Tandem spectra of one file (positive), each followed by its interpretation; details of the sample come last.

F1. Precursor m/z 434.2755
135.0806|100 <C9H11O+> / 89.0599|61 <C4H9O2+> / 179.1069|41 <C11H15O2+> / 133.0861|39 / 107.0857|16 <C8H11+> / 223.1332|14 <C13H19O3+> / 417.2490|13 <C21H37O8+ (NH3 lost)> / 177.1127|10 <C8H17O4+> / 161.0963|10 <C11H13O+> / 87.0442|7 <C4H7O2+> / 91.0542|4 <C7H7+> / 133.0652|4 <C9H9O+> / 393.3192|3 / 109.0650|3 / 105.0701|3 / 163.1120|3 / 117.0699|3 / 93.0701|2 / 205.1221|2 / 131.0705|2
Interpretation: Likely formula C21H36O8 ([M+NH4]+, ion C21H40NO8+). (p = 0.92). Retention 7.4 min.

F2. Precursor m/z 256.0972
105.0337|100 <C7H5O+> / 228.0852|25 / 256.0978|23 <C15H14NO3+ precursor> / 106.0653|6 <C7H8N+> / 95.0493|4 <C6H7O+> / 224.1280|4 / 221.1540|3 / 210.0923|3 / 196.1331|3 / 227.0820|3
Interpretation: Composition C15H14NO3+; not identified further. (p = 1.00). Retention 7.5 min.

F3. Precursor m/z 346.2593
106.0864|100 <C4H12NO2+> / 328.2489|80 <C18H34NO4+ (H2O lost)> / 88.0759|54 <C4H10NO+> / 346.2616|19 <C18H36NO5+ precursor> / 285.2065|17 <C16H29O4+ (C2H7NO lost)> / 95.0857|4 <C7H11+> / 85.0286|3 / 81.0701|2 <C6H9+> / 107.0856|2 <C8H11+> / 121.1014|2
Interpretation: Level 3: related to the [M+H]+ ion of Lauryl diethanolamide, CCCCCCCCCCCC(=O)N(CCO)CCO, with +C2H2O2 (+58.0055 Da). Formula C18H35NO5, [M+H]+. The scaffold is a hypothesis. Retention 7.6 min.

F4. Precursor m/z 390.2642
390.2646|100 <C23H36NO4+ precursor> / 272.2012|18 <C18H26NO+> / 290.2119|11 <C18H28NO2+> / 101.0599|3 <C5H9O2+> / 372.2547|3 <C23H34NO3+ (H2O lost)> / 259.1692|1 <C17H23O2+> / 95.0857|1 <C7H11+> / 83.0494|1 <C5H7O+> / 355.2574|1 / 81.0702|1 <C6H9+> / 109.1013|1 <C8H13+> / 145.1012|1 <C11H13+> / 107.0856|1 <C8H11+> / 133.1015|1 / 105.0700|1 <C8H9+> / 309.2579|1 / 277.1802|1 <C17H25O3+> / 119.0856|1 <C9H11+> / 244.2065|1 <C17H26N+> / 319.1909|1 <C19H27O4+ (C4H9N lost)> / 287.1656|1 / 305.1764|1 / 167.1069|1 <C10H15O2+> / 355.1555|1 / 159.1170|1 <C12H15+> / 135.0806|1 <C9H11O+> / 125.0965|1 <C8H13O+> / 121.1014|1
Interpretation: Likely formula C23H35NO4 ([M+H]+, ion C23H36NO4+). (p = 0.84). Retention 7.6 min.

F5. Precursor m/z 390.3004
390.3026|100 <C24H40NO3+ precursor> / 355.2636|88 <C24H35O2+ (H2O + NH3 lost)> / 309.2582|72 <C23H33+ (CH7NO3 lost)> / 337.2534|51 <C24H33O+ (2 H2O + NH3 lost)> / 372.2923|36 / 245.1539|24 <C16H21O2+> / 145.1014|22 <C11H13+> / 227.1437|20 / 81.0702|18 <C6H9+> / 159.1172|18 <C12H15+> / 272.2015|17 <C18H26NO+> / 147.1171|17 <C11H15+> / 215.1798|16 <C16H23+> / 107.0857|16 <C8H11+> / 95.0856|15 <C7H11+> / 119.0855|14 <C9H11+> / 149.1326|14 <C11H17+> / 109.1013|14 <C8H13+> / 161.1329|14 <C12H17+> / 121.1013|13 <C9H13+> / 135.1168|13 <C10H15+> / 133.1015|13 / 125.0963|13 / 259.1699|13 <C17H23O2+> / 135.0808|13 / 105.0701|13 <C8H9+> / 199.1484|12 <C15H19+> / 319.2438|11
Interpretation: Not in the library, but it fragments like 12-Ketolithocholic acid (CC(CCC(=O)O)C1CCC2C3CCC4CC(O)CCC4(C)C3CC(=O)C12C) offset by -0.9840 = +HN -O. Likely C24H39NO3, observed as [M+H]+. Suggests O replaced by NH (such as acid to amide). The link is tentative. Retention 7.7 min.

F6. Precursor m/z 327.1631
309.1519|100 <C17H25O3S+ (H2O lost)> / 107.0493|99 <C7H7O+> / 185.0269|50 <C8H9O3S+> / 121.0650|44 <C8H9O+> / 147.0806|31 <C10H11O+> / 95.0857|18 <C7H11+> / 133.0650|18 <C9H9O+> / 81.0702|16 <C6H9+> / 161.0962|16 <C11H13O+> / 91.0543|15 <C7H7+> / 291.1951|12 / 83.0857|12 <C6H11+> / 97.1013|11 <C7H13+> / 109.1014|10 <C8H13+> / 93.0700|10 <C7H9+> / 225.0582|9 <C11H13O3S+> / 107.0857|9 <C8H11+> / 171.0114|9 <C7H7O3S+> / 119.0857|9 <C9H11+> / 105.0701|9 <C8H9+> / 99.0442|8 <C5H7O2+> / 131.0858|8 <C10H11+> / 121.1012|8 <C9H13+> / 199.0428|8 <C9H11O3S+> / 133.1011|8 / 135.0807|8 <C9H11O+> / 273.1855|7 / 89.0599|7
Interpretation: Tentative composition C17H27O4S+. (p = 0.76). Retention 7.7 min.

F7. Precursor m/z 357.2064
121.0650|100 <C8H9O+> / 147.0807|51 <C10H11O+> / 173.0964|37 <C12H13O+> / 339.1962|34 <C22H27O3+ (H2O lost)> / 321.1849|26 / 254.2118|22 / 293.1899|20 <C21H25O+ (CH2O2 + H2O lost)> / 135.0806|19 <C9H11O+> / 159.1171|18 <C12H15+> / 205.1225|18 <C13H17O2+> / 161.0963|17 <C11H13O+> / 187.1120|16 <C13H15O+> / 265.1589|14 <C19H21O+ (C3H8O3 lost)> / 133.1014|13 / 131.0857|13 <C10H11+> / 165.0913|12 <C10H13O2+> / 201.1277|12 / 107.0857|11 <C8H11+> / 119.0857|10 <C9H11+> / 93.0700|10 <C7H9+> / 159.0807|10 <C11H11O+> / 81.0702|10 <C6H9+> / 109.1014|9 <C8H13+> / 95.0856|9 <C7H11+> / 105.0700|9 <C8H9+> / 121.1013|8 <C9H13+> / 145.1015|8 <C11H13+> / 157.1015|8
Interpretation: Level 3: related to the [M+H]+ ion of 17alpha-Ethinylestradiol-3-methylether, C#CC1(O)CCC2C3CCc4cc(OC)ccc4C3CCC21C, with +CH2O2 (+46.0055 Da). Ion C22H29O4+, neutral C22H28O4. Treat the relationship as a lead only. Retention 7.8 min.

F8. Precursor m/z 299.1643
299.1654|100 <C19H23O3+ precursor> / 253.1593|65 <C18H21O+ (CH2O2 lost)> / 159.0807|33 <C11H11O+> / 281.1546|33 <C19H21O2+ (H2O lost)> / 107.0857|32 <C8H11+> / 133.1014|23 / 179.1069|19 <C11H15O2+> / 133.0650|15 <C9H9O+> / 145.0650|14 <C10H9O+> / 95.0857|14 <C7H11+> / 93.0700|13 <C7H9+> / 109.1014|12 <C8H13+> / 147.0807|11 <C10H11O+> / 81.0702|10 <C6H9+> / 161.0963|9 <C11H13O+> / 107.0493|9 <C7H7O+> / 121.1013|8 <C9H13+> / 263.1653|8 / 121.0650|8 <C8H9O+> / 119.0857|8 <C9H11+> / 105.0701|7 <C8H9+> / 145.1014|7 <C11H13+> / 147.1170|7 <C11H15+> / 157.0652|6 <C11H9O+> / 153.0913|6 <C9H13O2+> / 217.1592|6 <C15H21O+ (C4H2O2 lost)> / 235.1697|6 / 245.1543|6 <C16H21O2+ (C3H2O lost)>
Interpretation: Composition C19H23O3+; not identified further. Class: Steroids and steroid derivatives. (p = 1.00). Retention 7.8 min.
Structure candidates for C19H22O3 [M+H]+, most likely first: 0.09 CC12CCC3c4ccc(O)cc4CCC3C1CC=C2C(=O)O; 0.04 CC12C=CC(=O)C=C1C1CC1C1C2CCC2(C)C(=O)OCC12; 0.87 something else

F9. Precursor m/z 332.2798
106.0864|100 <C4H12NO2+> / 88.0759|50 <C4H10NO+> / 314.2696|34 <C18H36NO3+ (H2O lost)> / 332.2808|19 <C18H38NO4+ precursor> / 271.2272|5 <C16H31O3+ (C2H7NO lost)> / 164.0920|2
Interpretation: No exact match. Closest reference: a known compound, O=C(CCCCCCCCCO)N(CCO)CCO ([M+H]+ 276.2169), shifted by +56.0626 (+C4H8). That gives C18H37NO4 ([M+H]+). Reads as C4H8 more (longer chain). The formula is firmer than the structure. Retention 7.8 min.

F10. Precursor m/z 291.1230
259.0969|100 <C15H15O4+ (CH4O lost)> / 291.1230|95 <C16H19O5+ precursor> / 231.1019|38 <C14H15O3+ (C2H4O2 lost)> / 273.1851|34 / 263.1281|21 <C15H19O4+ (CO lost)> / 273.1126|17 <C16H17O4+ (H2O lost)> / 161.0964|15 <C11H13O+> / 119.0857|15 <C9H11+> / 221.0812|13 <C12H13O4+ (C4H6O lost)> / 235.0967|13 <C13H15O4+ (C3H4O lost)> / 199.0755|12 <C13H11O2+ (C3H8O3 lost)> / 197.0810|11 <C10H13O4+ (C6H6O lost)> / 133.1013|11 / 131.0857|11 <C10H11+> / 241.0860|11 <C15H13O3+ (CH6O2 lost)> / 217.0863|11 <C13H13O3+ (C3H6O2 lost)> / 145.1014|10 <C11H13+> / 107.0857|10 <C8H11+> / 189.0912|10 <C12H13O2+> / 95.0856|9 <C7H11+> / 143.0858|9 <C11H11+> / 245.1904|9 / 105.0700|9 <C8H9+> / 203.1069|9 <C13H15O2+ (C3H4O3 lost)> / 245.1541|9 / 93.0700|9 <C7H9+> / 81.0701|9 <C6H9+> / 147.0805|9 <C10H11O+>
Interpretation: Composition C16H19O5+; not identified further. (p = 0.99). Retention 7.8 min.

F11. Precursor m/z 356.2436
153.1276|100 <C10H17O+> / 356.2450|89 <C19H34NO5+ precursor> / 135.1170|19 <C10H15+> / 85.0286|15 <C4H5O2+> / 93.0700|14 <C7H9+> / 79.0545|12 <C6H7+> / 107.0857|12 <C8H11+> / 83.0494|8 <C5H7O+> / 81.0701|6 <C6H9+> / 144.1020|4 <C7H14NO2+> / 95.0856|4 <C7H11+> / 109.1013|4 <C8H13+> / 197.0810|4 / 97.0650|3 / 321.1708|3 / 145.0497|3 / 85.0649|2 / 321.2073|2 / 275.1659|2 / 121.1013|2 / 133.1016|2
Interpretation: Composition C19H34NO5+; not identified further. Class: Fatty Acyls. (p = 0.92). Retention 7.9 min.

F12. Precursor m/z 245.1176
245.1176|100 <C15H17O3+ precursor> / 227.1070|46 <C15H15O2+ (H2O lost)> / 203.1068|29 <C13H15O2+ (C2H2O lost)> / 217.1227|20 <C14H17O2+ (CO lost)> / 151.0756|16 <C9H11O2+ (C6H6O lost)> / 199.1120|16 <C14H15O+ (CH2O2 lost)> / 189.0912|9 <C12H13O2+ (C3H4O lost)> / 175.1118|8 <C12H15O+ (C3H2O2 lost)> / 212.0835|8 <C14H12O2+•> / 184.1780|7 / 175.0757|7 <C11H11O2+ (C4H6O lost)> / 185.0963|7 <C13H13O+ (C2H4O2 lost)> / 171.1171|6 <C13H15+ (C2H2O3 lost)> / 157.1014|6 <C12H13+ (C3H4O3 lost)> / 201.0913|5 <C13H13O2+ (C2H4O lost)> / 121.0649|5 <C8H9O+> / 165.0550|5 <C9H9O3+ (C6H8 lost)> / 137.0598|4 <C8H9O2+> / 95.0493|4 <C6H7O+> / 181.1013|4 <C14H13+ (CH2O2 + H2O lost)> / 189.1273|4 <C13H17O+ (C2O2 lost)> / 143.0857|4 <C11H11+> / 93.0700|4 <C7H9+> / 230.0940|4 / 119.0858|3 <C9H11+> / 188.0833|3 / 95.0856|3 <C7H11+> / 209.0967|3 <C15H13O+ (2 H2O lost)>
Interpretation: Composition C15H17O3+; not identified further. (p = 1.00). Retention 8.1 min.

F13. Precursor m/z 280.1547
245.1175|100 <C15H17O3+ (H2O + NH3 lost)> / 203.1067|92 <C13H15O2+ (C2H7NO2 lost)> / 263.1281|49 <C15H19O4+ (NH3 lost)> / 217.1225|43 <C14H17O2+ (CH5NO2 lost)> / 227.1068|27 <C15H15O2+ (2 H2O + NH3 lost)> / 189.0911|15 <C12H13O2+ (C3H9NO2 lost)> / 151.0755|14 <C9H11O2+> / 199.1119|7 <C14H15O+ (CH7NO3 lost)> / 201.0911|7 <C13H13O2+ (C2H9NO2 lost)> / 175.1117|7 <C12H15O+> / 175.0756|7 <C11H11O2+> / 235.0967|6 <C13H15O4+ (C2H7N lost)> / 135.0805|4 / 188.0831|3 / 212.0832|3 / 185.0962|3 / 189.1272|3 / 171.1169|3 / 163.0753|3 / 202.0990|2 / 165.0548|2 / 157.1013|2 / 137.0598|2
Interpretation: Likely formula C15H18O4 ([M+NH4]+, ion C15H22NO4+). (p = 0.99). Retention 8.1 min.

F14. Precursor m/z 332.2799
106.0864|100 <C4H12NO2+> / 88.0759|49 <C4H10NO+> / 314.2697|42 <C18H36NO3+ (H2O lost)> / 143.1069|14 <C8H15O2+> / 253.2167|11 <C16H29O2+ (C2H9NO2 lost)> / 164.0921|5 <C6H14NO4+> / 303.2322|5 / 155.0704|4 <C8H11O3+> / 97.1013|4 <C7H13+> / 296.2593|4 / 81.0702|3 / 109.1014|3 / 123.1169|3 / 121.1013|3 / 95.0857|3 / 99.0442|2 / 135.1169|2
Interpretation: Likely formula C18H37NO4 ([M+H]+, ion C18H38NO4+). Class: Fatty Acyls. (p = 0.97). Retention 8.2 min.
Structure candidates for C18H37NO4 [M+H]+, most likely first: 0.07 O=C(CCCCCCCCCCCCCO)N(CCO)CCO (in silico); 0.03 CCCCCCC(O)CCCCCCC(=O)N(CCO)CCO (in silico); 0.90 something else

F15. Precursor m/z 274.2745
274.2745|100 <C16H36NO2+ precursor> / 256.2638|16 <C16H34NO+ (H2O lost)> / 242.2482|5 <C15H32NO+ (CH4O lost)> / 95.0857|2 <C7H11+> / 81.0701|2 <C6H9+> / 228.1385|2 / 83.0857|2 <C6H11+> / 109.1014|1 <C8H13+> / 161.1327|1 / 256.1370|1 / 238.2534|1 <C16H32N+ (2 H2O lost)> / 121.1012|1 <C9H13+> / 137.1327|1 <C10H17+> / 256.2279|1 / 233.1188|1 / 93.0701|1 <C7H9+> / 107.0860|1 <C8H11+> / 105.0700|1 / 133.1016|1 / 147.0808|1 / 97.1011|1 <C7H13+> / 119.0861|1 / 214.1241|1 / 233.1543|1 / 221.1542|1 / 216.1395|1 / 116.0707|1 / 256.1733|1
Interpretation: Likely formula C16H35NO2 ([M+H]+, ion C16H36NO2+). (p = 0.84). Retention 8.2 min.

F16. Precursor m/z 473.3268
187.1484|100 <C14H19+> / 233.1541|81 <C15H21O2+> / 473.3271|47 <C29H45O5+ precursor> / 455.3170|39 <C29H43O4+ (H2O lost)> / 95.0857|38 <C7H11+> / 173.1328|32 <C13H17+> / 177.1640|27 <C13H21+> / 175.1484|25 <C13H19+> / 119.0857|23 <C9H11+> / 145.1015|21 <C11H13+> / 215.1436|18 <C15H19O+> / 107.0857|18 <C8H11+> / 121.1014|16 <C9H13+> / 161.1328|14 <C12H17+> / 109.1014|13 <C8H13+> / 81.0702|12 <C6H9+> / 261.1487|12 / 159.1172|12 <C12H15+> / 409.3125|12 / 133.1014|11 / 105.0700|11 <C8H9+> / 171.1169|10 <C13H15+> / 147.1171|10 <C11H15+> / 219.1384|10 <C14H19O2+> / 163.1483|9 <C12H19+> / 93.0701|9 <C7H9+> / 135.1170|8 <C10H15+> / 205.1587|8 <C14H21O+>
Interpretation: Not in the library, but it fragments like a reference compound (C=C(C)C1CCC2(C(=O)O)CCC3(C)C(CCC4C5(C)CCC(=O)C(C)(C)C5C(O)CC43C)C12) offset by +1.9793 = +O -CH2. Formula C29H44O5, [M+H]+. Treat the relationship as a lead only. Retention 8.2 min.

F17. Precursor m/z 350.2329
85.0287|100 <C4H5O2+> / 350.2340|61 <C20H32NO4+ precursor> / 161.1328|47 <C12H17+> / 291.1596|12 <C17H23O4+ (C3H9N lost)> / 144.1021|3 / 115.0755|2 / 105.0704|2
Interpretation: Composition C20H32NO4+; not identified further. Class: Fatty Acyls. (p = 1.00). Retention 8.3 min.

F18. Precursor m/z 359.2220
147.0805|100 <C10H11O+> / 173.0962|66 <C12H13O+> / 121.0649|59 <C8H9O+> / 207.1381|24 <C13H19O2+> / 305.1901|16 / 121.1012|16 <C9H13+> / 147.1168|15 <C11H15+> / 181.1224|15 <C11H17O2+> / 161.0962|15 <C11H13O+> / 159.0806|12 <C11H11O+> / 323.2008|12 / 163.1118|11 / 187.1118|11 <C13H15O+> / 341.2115|11 <C22H29O3+ (H2O lost)> / 189.1275|7 / 107.0856|7 <C8H11+> / 145.1013|7 / 119.0856|7 <C9H11+> / 93.0699|5 <C7H9+> / 135.0805|5 <C9H11O+> / 81.0701|5 <C6H9+> / 95.0856|4 <C7H11+> / 219.1381|4 <C14H19O2+> / 167.1068|4 <C10H15O2+> / 171.0807|4 / 105.0700|4 <C8H9+> / 149.0963|4 / 135.1168|4 <C10H15+>
Interpretation: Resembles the [M+H]+ spectrum of Methandrostenolone (CC12C=CC(=O)C=C1CCC1C2CCC2(C)C1CCC2(C)O, m/z 301.2162); the precursor differs by +C2H2O2. Ion C22H31O4+, neutral C22H30O4. The scaffold is a hypothesis. Retention 8.4 min.

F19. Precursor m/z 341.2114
147.0806|100 <C10H11O+> / 173.0963|54 <C12H13O+> / 121.0649|42 <C8H9O+> / 121.1013|20 <C9H13+> / 181.1224|16 <C11H17O2+> / 161.0963|15 <C11H13O+> / 163.1119|12 <C11H15O+> / 159.0807|12 <C11H11O+> / 107.0492|12 <C7H7O+> / 207.1381|12 <C13H19O2+> / 187.1119|11 <C13H15O+> / 305.1897|11 <C22H25O+ (2 H2O lost)> / 323.1671|10 / 147.1169|10 <C11H15+> / 323.0922|10 / 107.0856|8 <C8H11+> / 341.2122|8 <C22H29O3+ precursor> / 323.2010|8 <C22H27O2+ (H2O lost)> / 119.0857|8 <C9H11+> / 145.1013|8 <C11H13+> / 185.0268|6 / 295.0970|6 / 93.0700|6 <C7H9+> / 95.0856|5 <C7H11+> / 81.0701|5 <C6H9+> / 189.1275|5 <C13H17O+> / 135.1169|5 <C10H15+> / 135.0806|4 <C9H11O+>
Interpretation: Composition C22H29O3+; not identified further. Class: Steroids and steroid derivatives. (p = 1.00). Retention 8.4 min.

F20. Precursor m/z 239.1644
221.1540|100 <C14H21O2+ (H2O lost)> / 193.1589|64 <C13H21O+ (CH2O2 lost)> / 175.1484|38 <C13H19+ (CH2O2 + H2O lost)> / 119.0857|21 <C9H11+> / 151.0756|17 <C9H11O2+ (C5H12O lost)> / 105.0700|13 <C8H9+> / 95.0856|12 <C7H11+> / 133.1013|12 / 203.1433|11 <C14H19O+ (2 H2O lost)> / 89.0599|8 / 165.0913|8 <C10H13O2+ (C4H10O lost)> / 147.1170|8 <C11H15+ (C3H8O3 lost)> / 81.0701|8 <C6H9+> / 109.1014|7 <C8H13+> / 123.0806|7 <C8H11O+> / 161.1327|7 / 239.1651|7 <C14H23O3+ precursor> / 107.0856|7 <C8H11+> / 93.0700|6 <C7H9+> / 121.1013|6 / 137.0963|6 <C9H13O+> / 147.0806|5 / 91.0543|5 <C7H7+> / 161.0964|4 / 179.1068|4 / 135.1169|4 / 123.1170|4 <C9H15+> / 185.1329|4
Interpretation: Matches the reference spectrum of 3,4-Dimethyl-5-pentyl-2-furanpropanoic acid. Formula C14H22O3, ion [M+H]+, structure o1c(CCCCC)c(C)c(C)c1CCC(=O)O. Compound class: Fatty Acyls. Retention 8.4 min.

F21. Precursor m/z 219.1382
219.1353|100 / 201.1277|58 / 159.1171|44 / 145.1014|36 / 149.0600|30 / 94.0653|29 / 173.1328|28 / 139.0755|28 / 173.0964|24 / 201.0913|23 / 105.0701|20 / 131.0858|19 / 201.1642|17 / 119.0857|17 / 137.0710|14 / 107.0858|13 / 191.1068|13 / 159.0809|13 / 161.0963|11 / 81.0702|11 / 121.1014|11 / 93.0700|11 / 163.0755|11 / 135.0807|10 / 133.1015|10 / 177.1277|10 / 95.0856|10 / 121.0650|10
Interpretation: Unknown. Retention 8.4 min.

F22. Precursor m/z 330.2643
106.0864|100 <C4H12NO2+> / 88.0759|66 <C4H10NO+> / 330.2680|30 <C18H36NO4+ precursor> / 312.2540|24 <C18H34NO3+ (H2O lost)> / 269.2116|13 <C16H29O3+ (C2H7NO lost)> / 277.2194|6 / 95.0857|5 <C7H11+> / 157.1225|4 / 81.0702|4 <C6H9+> / 109.1013|4 <C8H13+> / 214.9671|3 / 277.1832|3 / 113.0962|3 / 135.1170|2 <C10H15+> / 121.1013|2 <C9H13+> / 115.0756|2 / 85.1015|2 / 213.9637|2
Interpretation: Level 3: related to the [M+H]+ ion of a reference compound, O=C(CCCCCCCCCO)N(CCO)CCO, with +C4H6 (+54.0470 Da). So [M+H]+ of C18H35NO4. The link is tentative. Retention 8.4 min.

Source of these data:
Source given for the study: environmental samples
Acquired on: Q Exactive
Preparation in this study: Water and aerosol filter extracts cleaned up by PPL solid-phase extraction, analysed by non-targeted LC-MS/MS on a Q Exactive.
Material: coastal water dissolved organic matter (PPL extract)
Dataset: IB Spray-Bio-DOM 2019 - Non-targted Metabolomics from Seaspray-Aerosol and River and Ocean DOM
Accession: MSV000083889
